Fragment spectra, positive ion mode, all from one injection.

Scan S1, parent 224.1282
strong (>30%): 79.0532 [C6H7+ (C6H11NO3 lost)] 77.0378 [C6H5+ (C6H13NO3 lost)] 91.0548
medium (5-30%): 164.0790 207.1526 121.0596 93.0703 [C7H9+ (C5H9NO3 lost)] 165.0563 103.0601 146.0946 94.9853 58.9406 187.9466 45.0199 41.0347
weak (<5%): 132.0632 171.7961 180.8413 198.2253
Ion formula C12H18NO3+; adduct and structure open. tR 0.2 min.

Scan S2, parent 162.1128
strong (>30%): 60.0810 [C3H10N+ (C4H6O3 lost)] 57.0310
medium (5-30%): 102.0902 [C5H12NO+ (C2H4O2 lost)] 103.0378 [C4H7O3+ (C3H9N lost)] 43.0179 [C2H3O+ (C5H13NO2 lost)] 85.0278 [C4H5O2+ (C3H11NO lost)] 58.0643 [C3H8N+ (C4H8O3 lost)] 41.0437 59.0787
weak (<5%): 103.0683
Ion formula C7H16NO3+; adduct and structure open. Likely class: Organonitrogen compounds. tR 0.5 min.

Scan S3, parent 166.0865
strong (>30%): 120.0794 [C8H10N+ phenylalanine immonium] 103.0542 [C8H7+ (CH5NO2 lost)]
medium (5-30%): 91.0542 [C7H7+ benzyl/tropylium] 79.0536 [C6H7+ from *c1ccccc1] 149.1100
weak (<5%): 41.0366 118.0650 93.0744 77.0361 107.0507 91.0840
[M+H]+ of Phenylalanine (C9H11NO2); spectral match. NC(Cc1ccccc1)C(=O)O. tR 0.6 min.

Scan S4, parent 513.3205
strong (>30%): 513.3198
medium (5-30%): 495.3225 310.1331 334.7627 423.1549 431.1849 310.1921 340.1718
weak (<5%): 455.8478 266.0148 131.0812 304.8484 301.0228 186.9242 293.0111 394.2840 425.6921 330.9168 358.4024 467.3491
No confident match or formula. tR 1.0 min.

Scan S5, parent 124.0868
strong (>30%): 42.0334 [C2H4N+ (C4H6N2 lost)] 83.0583 124.0839
medium (5-30%): 43.0338 43.0191
Ion formula C6H10N3+; adduct and structure open. Likely class: Organonitrogen compounds. tR 1.3 min.

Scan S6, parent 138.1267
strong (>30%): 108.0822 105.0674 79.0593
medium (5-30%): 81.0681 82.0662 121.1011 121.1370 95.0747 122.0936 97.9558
Unknown. tR 1.4 min.

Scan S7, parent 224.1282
strong (>30%): 93.0699 [C7H9+ (C5H9NO3 lost)] 77.0416 58.0657 [C3H8N+ (C9H10O3 lost)] 107.0435 208.0652 91.0621
medium (5-30%): 136.0463 179.0152 93.0982 82.9995
Ion formula C12H18NO3+; adduct and structure open. tR 1.4 min.

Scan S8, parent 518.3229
strong (>30%): 459.2478 [C21H41NaO7P+ (C3H9N lost)] 104.1061 [C5H14NO+]
medium (5-30%): 146.9828 [C4H4O4P+] 518.3208 [C24H50NNaO7P+ precursor] 86.0962 [C5H12N+] 313.2776
weak (<5%): 57.0721 460.2518 71.0834 105.1129 459.4349 240.0930
LPC 16:0, C24H50NO7P, [M+Na]+ (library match). The spectrum gives chain length, not branching or attachment site. Class: lysophosphatidylcholine. tR 1.6 min.

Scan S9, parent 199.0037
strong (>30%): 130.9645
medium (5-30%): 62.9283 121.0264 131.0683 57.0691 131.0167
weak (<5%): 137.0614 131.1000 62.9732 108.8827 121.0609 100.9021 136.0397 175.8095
Unknown. tR 1.7 min.

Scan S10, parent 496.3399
strong (>30%): 184.0717 [C5H15NO4P+] 104.1071 [C5H14NO+]
medium (5-30%): 496.3411 [C24H51NO7P+ precursor] 86.0962 [C5H12N+] 478.3195
weak (<5%): 98.9842 166.0573 57.0723 184.1734 177.1157
LPC 16:0, C24H50NO7P, [M+H]+; lysophosphatidylcholine by its class-specific fragments. tR 1.7 min.

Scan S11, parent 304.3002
strong (>30%): 304.2994 [C21H38N+ precursor] 80.0497 [C5H6N+] 57.0689 [C4H9+]
medium (5-30%): 43.0541 [C3H7+] 217.0799 110.0649 140.9936
weak (<5%): 53.9538 212.1289 71.0898 110.1091 275.0846 292.7850
[M]+ of C21H38N: Cetylpyridinium, CCCCCCCCCCCCCCCC[n+]1ccccc1, or an isomer much like it. Likely class: Pyridines and derivatives. tR 1.8 min.
Possible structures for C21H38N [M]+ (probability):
  Cetylpyridinium, CCCCCCCCCCCCCCCC[n+]1ccccc1 93%
  none of these 7%

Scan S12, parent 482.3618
strong (>30%): 104.1070 [C5H14NO+]
medium (5-30%): 184.0744 482.3666 71.0830 133.0832 86.0963 [C5H12N+] 60.0823 125.0019
weak (<5%): 299.2978 421.2218 184.1106 116.1431 57.0727 341.3120
[M+H]+ of LPC O-16:0, C24H52NO6P; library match, given at the level the spectrum supports. The spectrum gives chain length, not branching or attachment site. Compound class: ether lysophosphatidylcholine. tR 1.9 min.

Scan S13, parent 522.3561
strong (>30%): 184.0737 104.1066 [C5H14NO+]
medium (5-30%): 86.0935 339.2893 60.0818 163.0124 506.5689
weak (<5%): 59.0609 504.3493 239.0869 124.9917 166.0626 181.0228 216.2337 118.0114 318.7638 59.0896 256.7437 348.9076 433.2112
lysophosphatidylcholine; LPC 18:1; C26H52NO7P; [M+H]+. Double-bond position and branching are not determined. tR 1.9 min.

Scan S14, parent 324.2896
strong (>30%): 62.0610
medium (5-30%): 83.0845 [C6H11+] 81.0699 [C6H9+] 44.0496 [C2H6N+]
weak (<5%): 93.0680 69.0699 95.0825 69.0969 79.0583 97.0622 123.1108 67.0553 77.0910 147.1204 67.0983
Level 3: NAE 18:2 | C20H37NO2 | [M+H]+. The chain is known only by its carbons and double bonds. tR 2.0 min.

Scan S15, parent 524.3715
strong (>30%): 184.0730 [C5H15NO4P+] 104.1072 [C5H14NO+]
medium (5-30%): 524.3716 [C26H55NO7P+ precursor] 506.3607 86.0974
weak (<5%): 184.1644 124.9994 341.3070 184.1958
[M+H]+ of LPC 18:0, C26H54NO7P (rule-based lipid annotation). Branching and the place of the chain on the backbone are not determined. tR 2.3 min.

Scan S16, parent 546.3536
strong (>30%): 487.2775 [C23H45NaO7P+ (C3H9N lost)] 104.1063 [C5H14NO+]
medium (5-30%): 546.3553 [C26H54NNaO7P+ precursor] 86.0969 [C5H12N+] 146.9846
weak (<5%): 341.3057 488.2800 487.4789 487.4180
LPC 18:0, C26H54NO7P, [M+Na]+ (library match). The spectrum gives chain length, not branching or attachment site. Compound class: lysophosphatidylcholine. tR 2.4 min.

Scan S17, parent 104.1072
strong (>30%): 60.0798 [C3H10N+ protonated trimethylamine] 45.0330 [C2H5O+ (C3H9N lost)] 58.0674 59.0728 44.0492 [C2H6N+ (C3H8O lost)]
medium (5-30%): 43.0447 45.0509 44.0268 47.0383 73.9305
[M]+, C5H14NO, C[N+](C)(C)CCO, Choline [level 2] No standard was run, so an isomer is possible. (Organonitrogen compounds) Possibly an in-source product of S15. tR 2.4 min.

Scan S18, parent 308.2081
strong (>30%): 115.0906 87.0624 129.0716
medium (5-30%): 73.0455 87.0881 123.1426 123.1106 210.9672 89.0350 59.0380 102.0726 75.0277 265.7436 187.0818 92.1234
Unknown. tR 2.5 min.

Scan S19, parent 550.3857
strong (>30%): 184.0715 [C9H12O4+•] 104.1052 550.3810 [C28H57NO7P+ precursor]
medium (5-30%): 532.3687 265.2007
weak (<5%): 473.3005 60.0690 258.8675 184.1816 522.1208 123.1161 258.8383 249.1420 142.0406 105.1227 274.8746 427.6944 504.9031 469.3228 415.1544 449.4185
lysophosphatidylcholine; LPC 20:1; C28H56NO7P; [M+H]+. tR 2.5 min.

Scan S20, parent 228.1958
strong (>30%): 95.0843 [C7H11+ (C6H15NO2 lost)] 106.0650 [C7H8N+ (C6H18O2 lost)] 55.0535 [C4H7+ (C9H19NO2 lost)] 81.0710 67.0534 [C5H7+ (C8H19NO2 lost)] 93.0710
medium (5-30%): 77.0397 105.0661 127.0897 69.0740 119.0572 186.0755 91.0429 130.0510 151.0719 186.0493 79.0512 69.0920 97.0574 105.0946 186.8851 200.0487
Ion formula C13H26NO2+; adduct and structure open. tR 3.0 min.
Possible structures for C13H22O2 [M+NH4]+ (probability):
  Neryl propionate, CCC(=O)OCC=C(C)CCC=C(C)C 22%
  none of these 78%

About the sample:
Species: Mus musculus
Method: Q-TOF positive mode, MS/MS, CSH column
Dataset: Metabolomics Workbench ST000321 - GNPS - Effects of LGG on current drinkers gut metabolism
Repository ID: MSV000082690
